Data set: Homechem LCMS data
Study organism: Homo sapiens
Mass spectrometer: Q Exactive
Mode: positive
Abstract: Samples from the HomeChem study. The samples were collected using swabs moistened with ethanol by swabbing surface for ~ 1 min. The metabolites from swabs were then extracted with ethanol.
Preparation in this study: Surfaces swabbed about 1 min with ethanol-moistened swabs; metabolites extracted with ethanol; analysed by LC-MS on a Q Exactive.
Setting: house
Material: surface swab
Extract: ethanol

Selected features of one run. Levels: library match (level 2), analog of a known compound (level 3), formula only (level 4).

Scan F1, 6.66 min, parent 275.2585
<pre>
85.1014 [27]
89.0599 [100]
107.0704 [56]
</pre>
Likely formula C16H34O3 ([M+H]+, ion C16H35O3+). Estimated probability 0.99.
Assigned peaks: 107.0704 C4H11O3+ | 85.1014 C6H13+
Ranked candidates for C16H34O3 [M+H]+: 2-(2-dodecoxyethoxy)ethanol, CCCCCCCCCCCCOCCOCCO 57% | not listed 43%

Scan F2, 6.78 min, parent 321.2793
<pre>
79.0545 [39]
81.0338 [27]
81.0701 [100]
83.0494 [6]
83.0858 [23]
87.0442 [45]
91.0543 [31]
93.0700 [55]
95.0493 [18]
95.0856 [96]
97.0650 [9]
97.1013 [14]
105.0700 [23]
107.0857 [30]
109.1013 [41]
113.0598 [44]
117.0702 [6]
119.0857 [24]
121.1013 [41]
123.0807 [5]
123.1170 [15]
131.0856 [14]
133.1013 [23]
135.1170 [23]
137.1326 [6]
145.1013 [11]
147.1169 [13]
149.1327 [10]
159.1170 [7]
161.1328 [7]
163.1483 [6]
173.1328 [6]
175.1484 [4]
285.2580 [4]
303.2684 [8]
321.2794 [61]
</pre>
Composition C21H37O2+; not identified further. Estimated probability 1.00.
Assigned peaks: 321.2794 precursor | 303.2684 C21H35O+ | 285.2580 C21H33+ | 175.1484 C13H19+ | 173.1328 C13H17+ | 163.1483 C12H19+ | 161.1328 C12H17+ | 159.1170 C12H15+ | 149.1327 C11H17+ | 147.1169 C11H15+ | 145.1013 C11H13+ | 137.1326 C10H17+ | 135.1170 C10H15+ | 133.1013 C10H13+ | 131.0856 C10H11+ | 123.1170 C9H15+ | 119.0857 C9H11+ | 117.0702 C9H9+ | 113.0598 C6H9O2+ | 109.1013 C8H13+ | 107.0857 C8H11+ | 105.0700 C8H9+ | 97.1013 C7H13+ | 97.0650 C6H9O+ | 95.0856 C7H11+ | 95.0493 C6H7O+ | 93.0700 C7H9+ | 91.0543 C7H7+ | 87.0442 C4H7O2+ | 83.0858 C6H11+ | 83.0494 C5H7O+ | 81.0701 C6H9+ | 81.0338 C5H5O+ | 79.0545 C6H7+

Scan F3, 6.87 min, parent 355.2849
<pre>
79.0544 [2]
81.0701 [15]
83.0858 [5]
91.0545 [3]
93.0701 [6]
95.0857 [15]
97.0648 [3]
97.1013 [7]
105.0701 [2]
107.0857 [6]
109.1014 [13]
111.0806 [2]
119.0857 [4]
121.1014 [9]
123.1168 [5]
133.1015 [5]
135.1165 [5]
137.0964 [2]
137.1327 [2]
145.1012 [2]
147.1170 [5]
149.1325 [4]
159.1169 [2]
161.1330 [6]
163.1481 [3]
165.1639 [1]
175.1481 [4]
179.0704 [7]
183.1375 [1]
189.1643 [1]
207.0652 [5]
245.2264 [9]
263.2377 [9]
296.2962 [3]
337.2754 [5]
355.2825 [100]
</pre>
Level 3: C21H38O4 | [M+H]+ | MG 18:2 or isomer.
Assigned peaks: 355.2825 precursor | 337.2754 C21H37O3+ | 263.2377 C18H31O+ | 245.2264 C18H29+ | 189.1643 C14H21+ | 175.1481 C13H19+ | 165.1639 C12H21+ | 163.1481 C12H19+ | 161.1330 C12H17+ | 149.1325 C11H17+ | 147.1170 C11H15+ | 137.1327 C10H17+ | 135.1165 C10H15+ | 133.1015 C10H13+ | 123.1168 C9H15+ | 119.0857 C9H11+ | 111.0806 C7H11O+ | 109.1014 C8H13+ | 107.0857 C8H11+ | 105.0701 C8H9+ | 97.1013 C7H13+ | 97.0648 C6H9O+ | 95.0857 C7H11+ | 93.0701 C7H9+ | 91.0545 C7H7+ | 83.0858 C6H11+ | 81.0701 C6H9+ | 79.0544 C6H7+

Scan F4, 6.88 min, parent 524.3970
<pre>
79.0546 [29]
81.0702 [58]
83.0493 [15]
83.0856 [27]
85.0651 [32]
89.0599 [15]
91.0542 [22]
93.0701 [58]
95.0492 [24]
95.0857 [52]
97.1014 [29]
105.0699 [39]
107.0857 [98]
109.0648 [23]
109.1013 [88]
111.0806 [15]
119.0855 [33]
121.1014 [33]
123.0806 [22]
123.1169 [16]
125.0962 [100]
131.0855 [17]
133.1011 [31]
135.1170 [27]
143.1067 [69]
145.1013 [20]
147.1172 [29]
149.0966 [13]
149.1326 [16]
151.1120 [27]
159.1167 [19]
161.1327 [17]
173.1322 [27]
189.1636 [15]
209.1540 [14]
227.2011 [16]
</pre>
Best ion formula, uncertain: C30H54NO6+. This ion alone may not settle the call. Estimated probability 0.71.
Assigned peaks: 227.2011 C14H27O2+ | 209.1540 C13H21O2+ | 189.1636 C14H21+ | 173.1322 C13H17+ | 161.1327 C12H17+ | 159.1167 C12H15+ | 151.1120 C10H15O+ | 149.1326 C11H17+ | 149.0966 C10H13O+ | 147.1172 C11H15+ | 145.1013 C11H13+ | 143.1067 C8H15O2+ | 135.1170 C10H15+ | 133.1011 C10H13+ | 131.0855 C10H11+ | 123.1169 C9H15+ | 119.0855 C9H11+ | 111.0806 C7H11O+ | 109.1013 C8H13+ | 109.0648 C7H9O+ | 107.0857 C8H11+ | 105.0699 C8H9+ | 97.1014 C7H13+ | 95.0857 C7H11+ | 95.0492 C6H7O+ | 93.0701 C7H9+ | 91.0542 C7H7+ | 85.0651 C5H9O+ | 83.0856 C6H11+ | 83.0493 C5H7O+ | 81.0702 C6H9+ | 79.0546 C6H7+

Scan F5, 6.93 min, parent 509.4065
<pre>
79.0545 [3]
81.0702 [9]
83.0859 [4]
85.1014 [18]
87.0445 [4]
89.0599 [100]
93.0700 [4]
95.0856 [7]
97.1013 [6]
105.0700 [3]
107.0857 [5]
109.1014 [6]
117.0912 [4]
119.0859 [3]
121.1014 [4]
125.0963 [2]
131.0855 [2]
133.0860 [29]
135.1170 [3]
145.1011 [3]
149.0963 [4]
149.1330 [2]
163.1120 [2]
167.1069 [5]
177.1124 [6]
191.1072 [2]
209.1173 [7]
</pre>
Composition C27H57O8+; not identified further. Likely class: Organooxygen compounds. Estimated probability 1.00.
Assigned peaks: 209.1173 C12H17O3+ | 167.1069 C10H15O2+ | 109.1014 C8H13+ | 107.0857 C8H11+ | 97.1013 C7H13+ | 95.0856 C7H11+ | 93.0700 C7H9+ | 85.1014 C6H13+ | 83.0859 C6H11+ | 81.0702 C6H9+

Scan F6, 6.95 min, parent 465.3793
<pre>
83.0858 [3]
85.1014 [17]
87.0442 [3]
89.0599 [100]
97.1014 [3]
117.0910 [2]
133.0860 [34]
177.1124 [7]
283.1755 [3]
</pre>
Likely formula C25H52O7 ([M+H]+, ion C25H53O7+). Estimated probability 0.98.
Assigned peaks: 85.1014 C6H13+
Ranked candidates for C25H52O7 [M+H]+: CCCCCCCCCCCCCOCCOCCOCCOCCOCCOCCO 30% | CC(C)CCCCCCCCCCOCCOCCOCCOCCOCCOCCO 5% | not listed 65%

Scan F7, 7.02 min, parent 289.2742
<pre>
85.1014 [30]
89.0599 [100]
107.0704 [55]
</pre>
Likely formula C17H36O3 ([M+H]+, ion C17H37O3+). Estimated probability 0.98.
Assigned peaks: 107.0704 C4H11O3+ | 85.1014 C6H13+

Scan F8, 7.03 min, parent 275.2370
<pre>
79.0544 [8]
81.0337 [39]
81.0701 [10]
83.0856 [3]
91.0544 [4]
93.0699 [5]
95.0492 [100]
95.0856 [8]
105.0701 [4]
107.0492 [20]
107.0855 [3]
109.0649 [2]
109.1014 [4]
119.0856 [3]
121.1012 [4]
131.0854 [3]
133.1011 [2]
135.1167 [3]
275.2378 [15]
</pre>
Composition C19H31O+; not identified further. Estimated probability 0.99.
Assigned peaks: 275.2378 precursor | 107.0492 C7H7O+ | 95.0856 C7H11+ | 95.0492 C6H7O+ | 93.0699 C7H9+ | 81.0701 C6H9+ | 81.0337 C5H5O+ | 79.0544 C6H7+

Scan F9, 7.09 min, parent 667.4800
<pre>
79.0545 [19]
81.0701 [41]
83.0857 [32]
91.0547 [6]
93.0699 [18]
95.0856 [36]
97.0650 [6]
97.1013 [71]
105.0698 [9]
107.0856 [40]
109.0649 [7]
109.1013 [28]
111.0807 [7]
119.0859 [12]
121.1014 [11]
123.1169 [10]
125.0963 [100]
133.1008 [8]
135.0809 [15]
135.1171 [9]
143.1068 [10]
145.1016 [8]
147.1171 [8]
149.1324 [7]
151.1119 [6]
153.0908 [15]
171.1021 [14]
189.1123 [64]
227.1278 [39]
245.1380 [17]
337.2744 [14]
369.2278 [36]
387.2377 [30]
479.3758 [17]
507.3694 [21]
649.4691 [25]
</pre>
Best ion formula, uncertain: C38H67O9+. Estimated probability 0.57.
Assigned peaks: 649.4691 C38H65O8+ | 507.3694 C30H51O6+ | 479.3758 C29H51O5+ | 387.2377 C20H35O7+ | 369.2278 C20H33O6+ | 337.2744 C21H37O3+ | 245.1380 C12H21O5+ | 227.1278 C12H19O4+ | 189.1123 C9H17O4+ | 171.1021 C9H15O3+ | 153.0908 C9H13O2+ | 151.1119 C10H15O+ | 149.1324 C11H17+ | 147.1171 C11H15+ | 145.1016 C11H13+ | 143.1068 C8H15O2+ | 135.1171 C10H15+ | 133.1008 C10H13+ | 123.1169 C9H15+ | 119.0859 C9H11+ | 111.0807 C7H11O+ | 109.1013 C8H13+ | 109.0649 C7H9O+ | 107.0856 C8H11+ | 105.0698 C8H9+ | 97.1013 C7H13+ | 97.0650 C6H9O+ | 95.0856 C7H11+ | 93.0699 C7H9+ | 91.0547 C7H7+ | 83.0857 C6H11+ | 81.0701 C6H9+ | 79.0545 C6H7+

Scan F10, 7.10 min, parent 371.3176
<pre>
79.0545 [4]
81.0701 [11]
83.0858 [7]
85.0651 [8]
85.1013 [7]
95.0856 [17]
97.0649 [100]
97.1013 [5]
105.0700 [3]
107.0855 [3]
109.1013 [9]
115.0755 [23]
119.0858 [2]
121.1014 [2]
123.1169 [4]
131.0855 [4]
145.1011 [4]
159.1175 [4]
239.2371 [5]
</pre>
Composition C22H43O4+; not identified further. This ion alone may not settle the call. Estimated probability 0.90.
Assigned peaks: 239.2371 C16H31O+ | 145.1011 C11H13+ | 131.0855 C10H11+ | 123.1169 C9H15+ | 115.0755 C6H11O2+ | 109.1013 C8H13+ | 97.1013 C7H13+ | 97.0649 C6H9O+ | 95.0856 C7H11+ | 85.1013 C6H13+ | 85.0651 C5H9O+ | 83.0858 C6H11+ | 81.0701 C6H9+ | 79.0545 C6H7+

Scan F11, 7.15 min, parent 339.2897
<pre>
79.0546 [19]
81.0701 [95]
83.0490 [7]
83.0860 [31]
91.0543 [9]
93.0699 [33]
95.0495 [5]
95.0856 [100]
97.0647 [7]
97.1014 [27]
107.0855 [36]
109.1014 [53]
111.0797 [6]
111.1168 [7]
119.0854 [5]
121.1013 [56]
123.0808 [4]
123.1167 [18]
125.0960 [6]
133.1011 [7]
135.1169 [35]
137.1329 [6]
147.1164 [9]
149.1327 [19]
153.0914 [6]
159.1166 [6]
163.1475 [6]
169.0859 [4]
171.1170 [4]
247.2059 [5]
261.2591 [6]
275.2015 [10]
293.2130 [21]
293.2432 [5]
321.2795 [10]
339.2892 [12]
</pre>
Composition C21H39O3+; not identified further. Likely class: Glycerolipids. Estimated probability 1.00.
Assigned peaks: 339.2892 precursor | 321.2795 C21H37O2+ | 261.2591 C19H33+ | 171.1170 C13H15+ | 169.0859 C9H13O3+ | 163.1475 C12H19+ | 159.1166 C12H15+ | 153.0914 C9H13O2+ | 149.1327 C11H17+ | 147.1164 C11H15+ | 137.1329 C10H17+ | 135.1169 C10H15+ | 133.1011 C10H13+ | 123.1167 C9H15+ | 119.0854 C9H11+ | 111.1168 C8H15+ | 111.0797 C7H11O+ | 109.1014 C8H13+ | 107.0855 C8H11+ | 97.1014 C7H13+ | 97.0647 C6H9O+ | 95.0856 C7H11+ | 95.0495 C6H7O+ | 93.0699 C7H9+ | 91.0543 C7H7+ | 83.0860 C6H11+ | 83.0490 C5H7O+ | 81.0701 C6H9+ | 79.0546 C6H7+

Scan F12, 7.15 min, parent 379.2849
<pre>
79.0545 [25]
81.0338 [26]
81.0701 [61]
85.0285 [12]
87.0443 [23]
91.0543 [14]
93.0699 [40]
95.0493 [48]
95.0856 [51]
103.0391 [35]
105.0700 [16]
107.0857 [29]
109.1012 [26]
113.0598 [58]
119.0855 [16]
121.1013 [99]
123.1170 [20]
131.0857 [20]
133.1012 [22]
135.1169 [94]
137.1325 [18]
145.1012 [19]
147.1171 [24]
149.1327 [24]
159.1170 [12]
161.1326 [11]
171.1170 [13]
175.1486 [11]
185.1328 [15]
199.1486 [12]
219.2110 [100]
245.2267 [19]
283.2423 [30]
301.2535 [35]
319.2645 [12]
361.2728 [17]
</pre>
Composition C23H39O4+; not identified further. Estimated probability 0.96.
Assigned peaks: 361.2728 C23H37O3+ | 319.2645 C21H35O2+ | 301.2535 C21H33O+ | 283.2423 C21H31+ | 245.2267 C18H29+ | 219.2110 C16H27+ | 199.1486 C15H19+ | 185.1328 C14H17+ | 175.1486 C13H19+ | 171.1170 C13H15+ | 161.1326 C12H17+ | 159.1170 C12H15+ | 149.1327 C11H17+ | 147.1171 C11H15+ | 145.1012 C11H13+ | 137.1325 C10H17+ | 135.1169 C10H15+ | 133.1012 C10H13+ | 131.0857 C10H11+ | 123.1170 C9H15+ | 119.0855 C9H11+ | 113.0598 C6H9O2+ | 109.1012 C8H13+ | 107.0857 C8H11+ | 105.0700 C8H9+ | 103.0391 C4H7O3+ | 95.0856 C7H11+ | 95.0493 C6H7O+ | 93.0699 C7H9+ | 91.0543 C7H7+ | 87.0443 C4H7O2+ | 85.0285 C4H5O2+ | 81.0701 C6H9+ | 81.0338 C5H5O+ | 79.0545 C6H7+

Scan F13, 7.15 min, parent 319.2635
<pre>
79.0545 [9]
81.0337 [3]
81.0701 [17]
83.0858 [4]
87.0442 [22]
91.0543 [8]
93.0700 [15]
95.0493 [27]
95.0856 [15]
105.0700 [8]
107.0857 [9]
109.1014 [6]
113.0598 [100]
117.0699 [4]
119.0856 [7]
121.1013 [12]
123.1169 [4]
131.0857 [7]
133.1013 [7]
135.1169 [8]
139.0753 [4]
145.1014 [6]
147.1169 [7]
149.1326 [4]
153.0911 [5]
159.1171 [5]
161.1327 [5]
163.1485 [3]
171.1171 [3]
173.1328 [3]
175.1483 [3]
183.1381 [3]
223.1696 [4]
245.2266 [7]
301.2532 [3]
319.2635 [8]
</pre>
Composition C21H35O2+; not identified further. Estimated probability 1.00.
Assigned peaks: 319.2635 precursor | 245.2266 C18H29+ | 223.1696 C14H23O2+ | 161.1327 C12H17+ | 159.1171 C12H15+ | 153.0911 C9H13O2+ | 149.1326 C11H17+ | 147.1169 C11H15+ | 145.1014 C11H13+ | 139.0753 C8H11O2+ | 135.1169 C10H15+ | 133.1013 C10H13+ | 131.0857 C10H11+ | 119.0856 C9H11+ | 113.0598 C6H9O2+ | 109.1014 C8H13+ | 107.0857 C8H11+ | 105.0700 C8H9+ | 95.0856 C7H11+ | 95.0493 C6H7O+ | 93.0700 C7H9+ | 91.0543 C7H7+ | 87.0442 C4H7O2+ | 81.0701 C6H9+ | 79.0545 C6H7+

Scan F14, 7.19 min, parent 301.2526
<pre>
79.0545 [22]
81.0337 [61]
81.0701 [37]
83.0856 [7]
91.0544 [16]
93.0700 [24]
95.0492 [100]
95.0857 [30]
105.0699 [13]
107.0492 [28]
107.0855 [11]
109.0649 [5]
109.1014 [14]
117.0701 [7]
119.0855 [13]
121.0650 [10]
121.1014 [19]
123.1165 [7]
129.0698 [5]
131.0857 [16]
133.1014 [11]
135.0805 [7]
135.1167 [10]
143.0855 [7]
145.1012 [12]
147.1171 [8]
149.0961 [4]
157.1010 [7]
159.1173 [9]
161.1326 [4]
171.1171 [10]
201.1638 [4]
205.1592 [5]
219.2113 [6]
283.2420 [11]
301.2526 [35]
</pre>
Composition C21H33O+; not identified further. Estimated probability 0.99. Possibly an in-source product of F12.
Assigned peaks: 301.2526 precursor | 283.2420 C21H31+ | 219.2113 C16H27+ | 205.1592 C14H21O+ | 201.1638 C15H21+ | 171.1171 C13H15+ | 161.1326 C12H17+ | 159.1173 C12H15+ | 157.1010 C12H13+ | 149.0961 C10H13O+ | 147.1171 C11H15+ | 145.1012 C11H13+ | 143.0855 C11H11+ | 135.1167 C10H15+ | 133.1014 C10H13+ | 131.0857 C10H11+ | 129.0698 C10H9+ | 123.1165 C9H15+ | 121.0650 C8H9O+ | 119.0855 C9H11+ | 117.0701 C9H9+ | 109.1014 C8H13+ | 109.0649 C7H9O+ | 107.0855 C8H11+ | 107.0492 C7H7O+ | 105.0699 C8H9+ | 95.0857 C7H11+ | 95.0492 C6H7O+ | 93.0700 C7H9+ | 91.0544 C7H7+ | 83.0856 C6H11+ | 81.0701 C6H9+ | 81.0337 C5H5O+ | 79.0545 C6H7+

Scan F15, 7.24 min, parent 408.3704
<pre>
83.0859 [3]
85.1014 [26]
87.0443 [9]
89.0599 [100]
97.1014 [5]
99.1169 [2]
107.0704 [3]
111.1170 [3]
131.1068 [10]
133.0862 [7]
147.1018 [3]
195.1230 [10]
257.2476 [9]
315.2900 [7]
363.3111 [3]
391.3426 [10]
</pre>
Likely formula C22H46O5 ([M+NH4]+, ion C22H50NO5+). Estimated probability 0.99.
Assigned peaks: 391.3426 C22H47O5+ | 315.2900 C19H39O3+ | 195.1230 C8H19O5+ | 131.1068 C7H15O2+ | 97.1014 C7H13+ | 87.0443 C4H7O2+ | 85.1014 C6H13+
Ranked candidates for C22H46O5 [M+NH4]+: CCCCCCCCCCCCOCCOCCOCC(C)OCC(C)O (in silico) 5% | 2-[2-[2-(2-tetradecoxyethoxy)ethoxy]ethoxy]ethanol, CCCCCCCCCCCCCCOCCOCCOCCOCCO 5% | not listed 90%

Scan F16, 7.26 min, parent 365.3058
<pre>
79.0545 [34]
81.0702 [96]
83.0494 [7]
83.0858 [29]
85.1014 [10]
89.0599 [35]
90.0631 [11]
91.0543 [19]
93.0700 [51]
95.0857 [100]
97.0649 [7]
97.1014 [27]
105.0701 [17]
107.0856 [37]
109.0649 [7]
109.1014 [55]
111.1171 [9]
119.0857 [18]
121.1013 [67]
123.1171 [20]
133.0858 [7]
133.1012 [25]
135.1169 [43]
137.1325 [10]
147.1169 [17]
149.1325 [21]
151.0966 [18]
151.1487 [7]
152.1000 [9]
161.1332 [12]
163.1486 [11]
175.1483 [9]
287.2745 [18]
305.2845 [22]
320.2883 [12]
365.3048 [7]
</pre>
Composition C23H41O3+; not identified further. Estimated probability 1.00.
Assigned peaks: 365.3048 precursor | 305.2845 C21H37O+ | 287.2745 C21H35+ | 175.1483 C13H19+ | 163.1486 C12H19+ | 161.1332 C12H17+ | 151.1487 C11H19+ | 149.1325 C11H17+ | 147.1169 C11H15+ | 137.1325 C10H17+ | 135.1169 C10H15+ | 133.1012 C10H13+ | 123.1171 C9H15+ | 119.0857 C9H11+ | 111.1171 C8H15+ | 109.1014 C8H13+ | 109.0649 C7H9O+ | 107.0856 C8H11+ | 105.0701 C8H9+ | 97.1014 C7H13+ | 97.0649 C6H9O+ | 95.0857 C7H11+ | 93.0700 C7H9+ | 91.0543 C7H7+ | 85.1014 C6H13+ | 83.0858 C6H11+ | 83.0494 C5H7O+ | 81.0702 C6H9+ | 79.0545 C6H7+

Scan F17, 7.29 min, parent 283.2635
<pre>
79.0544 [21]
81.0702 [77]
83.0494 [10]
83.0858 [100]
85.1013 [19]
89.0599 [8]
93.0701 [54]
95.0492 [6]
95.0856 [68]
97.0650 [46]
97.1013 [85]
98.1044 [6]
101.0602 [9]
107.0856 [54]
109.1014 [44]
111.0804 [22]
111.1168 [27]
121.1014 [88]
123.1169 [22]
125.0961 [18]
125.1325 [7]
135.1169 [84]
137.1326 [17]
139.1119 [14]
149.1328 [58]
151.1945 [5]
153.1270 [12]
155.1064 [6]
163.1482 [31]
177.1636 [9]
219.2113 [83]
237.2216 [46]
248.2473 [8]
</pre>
Composition C18H35O2+; not identified further. Estimated probability 1.00.
Assigned peaks: 237.2216 C16H29O+ | 219.2113 C16H27+ | 155.1064 C9H15O2+ | 153.1270 C10H17O+ | 149.1328 C11H17+ | 139.1119 C9H15O+ | 137.1326 C10H17+ | 135.1169 C10H15+ | 125.1325 C9H17+ | 123.1169 C9H15+ | 111.1168 C8H15+ | 111.0804 C7H11O+ | 109.1014 C8H13+ | 107.0856 C8H11+ | 101.0602 C5H9O2+ | 97.1013 C7H13+ | 97.0650 C6H9O+ | 95.0856 C7H11+ | 95.0492 C6H7O+ | 93.0701 C7H9+ | 85.1013 C6H13+ | 83.0858 C6H11+ | 83.0494 C5H7O+ | 81.0702 C6H9+ | 79.0544 C6H7+

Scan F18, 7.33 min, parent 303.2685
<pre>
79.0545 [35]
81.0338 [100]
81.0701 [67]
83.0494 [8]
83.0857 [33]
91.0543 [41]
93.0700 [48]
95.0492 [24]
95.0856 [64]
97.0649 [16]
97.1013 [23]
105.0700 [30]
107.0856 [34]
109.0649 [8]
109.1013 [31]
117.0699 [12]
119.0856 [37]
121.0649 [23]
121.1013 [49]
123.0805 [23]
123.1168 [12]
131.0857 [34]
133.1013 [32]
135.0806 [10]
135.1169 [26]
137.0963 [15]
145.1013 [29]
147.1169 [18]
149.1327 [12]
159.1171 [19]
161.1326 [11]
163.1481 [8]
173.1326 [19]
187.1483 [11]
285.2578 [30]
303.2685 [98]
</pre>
Composition C21H35O+; not identified further. Estimated probability 1.00.
Assigned peaks: 303.2685 precursor | 285.2578 C21H33+ | 187.1483 C14H19+ | 173.1326 C13H17+ | 163.1481 C12H19+ | 161.1326 C12H17+ | 159.1171 C12H15+ | 149.1327 C11H17+ | 147.1169 C11H15+ | 145.1013 C11H13+ | 137.0963 C9H13O+ | 135.1169 C10H15+ | 133.1013 C10H13+ | 131.0857 C10H11+ | 123.1168 C9H15+ | 121.0649 C8H9O+ | 119.0856 C9H11+ | 117.0699 C9H9+ | 109.1013 C8H13+ | 109.0649 C7H9O+ | 107.0856 C8H11+ | 105.0700 C8H9+ | 97.1013 C7H13+ | 97.0649 C6H9O+ | 95.0856 C7H11+ | 95.0492 C6H7O+ | 93.0700 C7H9+ | 91.0543 C7H7+ | 83.0857 C6H11+ | 83.0494 C5H7O+ | 81.0701 C6H9+ | 81.0338 C5H5O+ | 79.0545 C6H7+
Ranked candidates for C21H34O [M+H]+: 2-[(8Z,11Z)-heptadeca-8,11-dienyl]furan, CCCCCC=CCC=CCCCCCCCc1ccco1 11% | not listed 89%
